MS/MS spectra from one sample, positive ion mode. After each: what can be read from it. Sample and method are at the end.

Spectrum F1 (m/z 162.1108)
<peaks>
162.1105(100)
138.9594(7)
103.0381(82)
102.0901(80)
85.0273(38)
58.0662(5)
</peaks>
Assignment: Ion formula C7H16NO3+; adduct and structure open. Confidence 1.00. Retention 15 s.
Annotated peaks: 85.0273 C4H5O2+ (C3H11NO lost) | 102.0901 C5H12NO+ (C2H4O2 lost) | 103.0381 C4H7O3+ (C3H9N lost) | 162.1105 C7H16NO3+ precursor

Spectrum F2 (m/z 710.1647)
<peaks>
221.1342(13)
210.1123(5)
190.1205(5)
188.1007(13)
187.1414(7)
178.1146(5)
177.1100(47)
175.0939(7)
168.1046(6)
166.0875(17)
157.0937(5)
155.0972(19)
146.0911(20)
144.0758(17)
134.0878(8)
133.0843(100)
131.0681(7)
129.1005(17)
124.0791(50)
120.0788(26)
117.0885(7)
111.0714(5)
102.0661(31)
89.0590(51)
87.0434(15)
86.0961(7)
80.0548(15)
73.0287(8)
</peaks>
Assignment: Level 4: C28H26F3N7O12 | [M+H]+. Retention 281 s.
Annotated peaks: 73.0287 C3H5O2+ | 86.0961 C5H12N+ | 87.0434 C4H7O2+ | 89.0590 C4H9O2+ | 102.0661 C3H8N3O+ | 111.0714 C3H9F2N2+ | 120.0788 C8H10N+ | 129.1005 C6H13N2O+ | 131.0681 C6H11O3+ | 144.0758 C5H10N3O2+ | 157.0937 C5H12F3N2+ | 175.0939 C8H15O4+ | 187.1414 C9H19N2O2+ | 190.1205 C12H16NO+ | 221.1342 C6H17N6O3+

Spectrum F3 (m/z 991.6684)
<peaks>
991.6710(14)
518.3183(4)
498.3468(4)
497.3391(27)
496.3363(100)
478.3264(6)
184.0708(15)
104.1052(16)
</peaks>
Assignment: Ion formula C48H101N2O14P2+; adduct and structure open. Confidence 0.98. Retention 372 s.
Annotated peaks: 104.1052 C5H14NO+ | 184.0708 C5H15NO4P+ | 991.6710 C48H101N2O14P2+ precursor

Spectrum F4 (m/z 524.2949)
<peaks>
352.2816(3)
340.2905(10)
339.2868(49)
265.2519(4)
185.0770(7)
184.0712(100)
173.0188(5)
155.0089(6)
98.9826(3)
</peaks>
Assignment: [M+H]+ of LPS 18:1, C24H46NO9P. Confidence 0.99. Retention 373 s.
Annotated peaks: 155.0089 C3H8O5P+ | 173.0188 C3H10O6P+ | 184.0712 C5H15NO4P+ | 339.2868 C21H39O3+ (C3H8NO6P lost)

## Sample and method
Organism or sample type: Homo sapiens
Mass spectrometer: impact
Material: intestinal biopsy
Clinical group: inflammatory bowel disease
